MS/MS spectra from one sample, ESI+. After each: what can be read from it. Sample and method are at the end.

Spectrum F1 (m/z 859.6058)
strong (>30%): 441.298 [C26H42NaO4+] 74.097
medium (5-30%): 357.146
weak (<5%): 343.182 315.154 303.344 132.832 62.038
Result: The ion is C52H84NaO8+. Likely class: Benzene and substituted derivatives. It comes off at 701 s.

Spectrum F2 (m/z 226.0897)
strong (>30%): 184.043 [C8H10NO2S+] 141.001 [C6H5O2S+] 95.050 [C6H7O+]
medium (5-30%): 142.123 105.045 77.040 [C6H5+] 53.039 [C4H5+]
weak (<5%): 211.109 163.148 103.865 86.061 81.071 69.071
Result: Ion C11H16NO2S+, likely [M+H]+ of C11H15NO2S; structure open. Likely class: Benzene and substituted derivatives. It comes off at 556 s.
Chance of each structure for C11H15NO2S [M+H]+: 0.19 N-pent-4-en-2-ylbenzenesulfonamide, C=CCC(C)NS(=O)(=O)c1ccccc1 | 0.81 none of these

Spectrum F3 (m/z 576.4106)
strong (>30%): 133.086 [C6H13O3+] 89.060 [C4H9O2+] 57.071 [C4H9+]
medium (5-30%): 277.216 [C18H29O2+] 233.190 [C16H25O+] 177.112 [C8H17O4+] 165.091 [C10H13O2+] 147.081 [C10H11O+] 121.065 [C8H9O+] 87.045 [C4H7O2+] 74.097
weak (<5%): 447.256 321.243 211.133 209.117 163.112 149.096 [C10H13O+] 135.080 131.070 130.086 93.070 73.065
Result: The ion is C30H58NO9+. It comes off at 601 s.

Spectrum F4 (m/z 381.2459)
strong (>30%): 381.246 [C22H37O3S+ precursor] 93.070 [C7H9+] 81.070 [C6H9+]
medium (5-30%): 205.159 [C14H21O+] 177.128 [C12H17O+] 147.081 [C10H11O+] 145.101 [C11H13+] 133.101 [C10H13+] 131.086 [C10H11+] 121.101 [C9H13+] 121.065 [C8H9O+] 119.086 [C9H11+] 109.102 [C8H13+] 109.065 [C7H9O+] 107.086 [C8H11+] 105.070 [C8H9+] 97.065 [C6H9O+] 95.086 [C7H11+] 91.055 [C7H7+] 79.055 [C6H7+] 69.071 [C5H9+] 67.055 [C5H7+]
Result: Precursor ion composition C22H37O3S+; no structure assigned. It comes off at 385 s.

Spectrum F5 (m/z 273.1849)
strong (>30%): 273.186 [C18H25O2+ precursor]
medium (5-30%): 255.174 [C18H23O+] 255.143 241.097 227.179 227.143 [C16H19O+] 213.164 [C16H21+] 213.128 [C15H17O+] 185.133 [C14H17+] 173.133 [C13H17+] 171.117 [C13H15+] 159.117 [C12H15+] 157.101 [C12H13+] 147.117 [C11H15+] 145.102 [C11H13+] 143.086 [C11H11+] 133.101 [C10H13+] 123.080 [C8H11O+] 121.102 [C9H13+] 119.086 [C9H11+] 107.086 [C8H11+] 95.086 [C7H11+]
Result: The ion is C18H25O2+. It comes off at 559 s.

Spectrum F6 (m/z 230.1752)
strong (>30%): 114.092 [C6H12NO+]
medium (5-30%): 212.165 166.159 149.133 146.117 [C7H16NO2+] 129.091 85.065 [C5H9O+] 69.071 [C5H9+] 57.070 [C4H9+]
weak (<5%): 195.138 184.168 167.143 159.117 121.102 111.081 [C7H11O+] 100.934 97.065 [C6H9O+] 93.070 [C7H9+] 83.086 [C6H11+] 81.070 [C6H9+] 79.055 [C6H7+] 67.055 [C5H7+]
Result: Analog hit: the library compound | CCCCC(=O)NCCCCCC(=O)O | [M+H]+ | delta +14.0157 | +CH2. Ion C12H24NO3+, neutral C12H23NO3. Treat the relationship as a lead only. It comes off at 359 s.

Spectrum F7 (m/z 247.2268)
strong (>30%): 124.087 107.071 [C4H11O3+] 89.060 85.102 [C6H13+] 71.086 [C5H11+] 57.071 [C4H9+]
medium (5-30%): 229.157 201.163 187.147 173.132 173.097 161.133 159.117 150.913 147.116 145.101 135.117 [C10H15+] 133.101 121.102 [C9H13+] 119.085 107.085 [C8H11+] 95.086 [C7H11+]
Result: Ion C14H31O3+, likely [M+H]+ of C14H30O3; structure open. Likely class: Organooxygen compounds. It comes off at 597 s.
Chance of each structure for C14H30O3 [M+H]+: 0.41 2-(2-decoxyethoxy)ethanol, CCCCCCCCCCOCCOCCO | 0.59 none of these

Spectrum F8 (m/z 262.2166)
strong (>30%): 262.217 [C17H28NO+ precursor] 177.128 [C12H17O+] 86.097 [C5H12N+]
weak (<5%): 234.081 161.096 149.133 137.096 135.080 119.086
Result: The ion is C17H28NO+. It comes off at 327 s.

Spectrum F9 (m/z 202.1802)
strong (>30%): 62.061 [C2H8NO+]
medium (5-30%): 185.154 [C11H21O2+] 141.128 [C9H17O+] 71.086 [C5H11+] 57.071 [C4H9+]
weak (<5%): 202.181 [C11H24NO2+ precursor] 187.098 184.170 [C11H22NO+] 158.145 155.835 81.070 [C6H9+] 67.055 57.021
Result: The ion is C11H24NO2+. Likely class: Organonitrogen compounds. It comes off at 407 s.

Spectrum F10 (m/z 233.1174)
strong (>30%): 205.123 [C13H17O2+] 149.060 [C9H9O2+]
medium (5-30%): 233.116 [C14H17O3+ precursor] 217.923 215.143 191.143 191.107 [C12H15O2+] 187.148 187.111 173.132 173.097 [C12H13O+] 159.117 [C12H15+] 145.101 [C11H13+] 133.101 [C10H13+] 131.085 [C10H11+] 121.029 [C7H5O2+] 105.070 [C8H9+]
weak (<5%): 217.898 175.075 [C11H11O2+] 95.086 [C7H11+] 93.070 [C7H9+] 81.071 [C6H9+]
Result: The ion is C14H17O3+. Likely class: Organooxygen compounds. It comes off at 443 s.

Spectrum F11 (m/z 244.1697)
strong (>30%): 244.170 [C16H22NO+ precursor] 143.086 [C11H11+] 91.055 [C7H7+]
medium (5-30%): 188.106 171.080 145.101 [C11H13+] 129.070 [C10H9+] 128.062 [C10H8+•] 67.055 [C5H7+] 57.071 [C4H9+]
weak (<5%): 184.900 175.817 170.097 166.122 153.115 153.070 115.054 110.060 [C6H8NO+] 106.065 [C7H8N+] 105.070 [C8H9+] 84.045 74.097 [C4H12N+]
Result: The ion is C16H22NO+. It comes off at 553 s.

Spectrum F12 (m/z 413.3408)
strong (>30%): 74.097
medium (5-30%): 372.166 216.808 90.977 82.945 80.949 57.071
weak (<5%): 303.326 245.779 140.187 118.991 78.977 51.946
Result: No confident match or formula. It comes off at 811 s.

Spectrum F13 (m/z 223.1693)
strong (>30%): 167.107 [C10H15O2+] 139.112 [C9H15O+] 125.096 [C8H13O+] 83.050 [C5H7O+]
medium (5-30%): 223.170 [C14H23O2+ precursor] 205.159 [C14H21O+] 200.973 195.115 177.957 164.069 155.975 123.080 [C8H11O+] 121.101 [C9H13+] 109.101 [C8H13+] 109.065 [C7H9O+] 107.086 [C8H11+] 97.065 [C6H9O+] 95.086 [C7H11+] 69.034 [C4H5O+] 57.071 [C4H9+]
weak (<5%): 187.148 [C14H19+] 145.101 [C11H13+]
Result: The ion is C14H23O2+. It comes off at 562 s.

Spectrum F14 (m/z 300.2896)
strong (>30%): 62.061 [C2H8NO+]
medium (5-30%): 283.263 282.280 [C18H36NO+] 218.861 95.086 [C7H11+] 80.948 71.086 [C5H11+] 57.071 [C4H9+]
weak (<5%): 300.289 [C18H38NO2+ precursor] 154.163 83.086 [C6H11+] 75.066
Result: [M+H]+, C18H37NO2, C(CCCCCCCCC)CCCCCC(=O)NCCO, Palmitoylethanolamide [level 2] The spectrum does not place double bonds or branches. It comes off at 637 s.

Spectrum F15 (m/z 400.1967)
strong (>30%): 74.097
medium (5-30%): 133.086 [C6H13O3+] 103.040 [C4H7O3+] 89.060 [C4H9O2+] 59.050 [C3H7O+] 57.071 [C4H9+]
weak (<5%): 365.160 347.149 319.155 319.117 301.144 285.011 268.975 245.119 231.138 204.176 192.815 119.086 87.045 [C4H7O2+] 80.055 75.100 73.029
Result: The ion is C19H30NO8+. It comes off at 274 s.

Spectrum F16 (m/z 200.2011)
strong (>30%): 200.201 [C12H26NO+ precursor]
medium (5-30%): 102.092 [C5H12NO+] 88.076 [C4H10NO+] 57.071 [C4H9+]
weak (<5%): 130.123 [C7H16NO+] 116.107 [C6H14NO+] 100.076 [C5H10NO+] 97.102 95.086 86.061 85.102 [C6H13+] 83.086 [C6H11+] 74.061 [C3H8NO+] 71.086 [C5H11+] 71.050 [C4H7O+] 69.071 [C5H9+] 55.055 50.049
Result: The ion is C12H26NO+. Likely class: Fatty Acyls. It comes off at 579 s.

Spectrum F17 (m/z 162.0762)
strong (>30%): 116.071 [C5H10NO2+] 73.029 [C3H5O2+]
medium (5-30%): 138.993 70.066 [C4H8N+]
weak (<5%): 162.076 [C6H12NO4+ precursor] 144.065
Result: The ion is C6H12NO4+. It comes off at 837 s.

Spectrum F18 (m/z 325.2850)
strong (>30%): 226.180 [C13H24NO2+] 180.175 [C12H22N+] 100.112 [C6H14N+]
medium (5-30%): 325.286 [C19H37N2O2+ precursor] 308.259 [C19H34NO2+] 278.820 219.938 98.097 [C6H12N+] 83.086 [C6H11+] 81.070 [C6H9+]
weak (<5%): 260.810 208.170 [C13H22NO+] 201.887 198.855 195.117 163.149 124.113 121.102 107.086 95.086 [C7H11+] 71.086 55.055
Result: The ion is C19H37N2O2+. It comes off at 510 s.

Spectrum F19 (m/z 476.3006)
strong (>30%): 74.097
medium (5-30%): 336.107 302.689 247.914 57.071 [C4H9+]
Result: The ion is C27H42NO6+. It comes off at 525 s.

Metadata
Source given for the study: environmental samples
Instrument: Q Exactive HF
Preparation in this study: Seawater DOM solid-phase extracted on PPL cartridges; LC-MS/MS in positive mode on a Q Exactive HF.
This injection: setting: incubation experiment E1; method: LC-MS/MS positive mode, Q Exactive HF; material: seawater dissolved organic matter; extract: PPL solid-phase extraction
Study: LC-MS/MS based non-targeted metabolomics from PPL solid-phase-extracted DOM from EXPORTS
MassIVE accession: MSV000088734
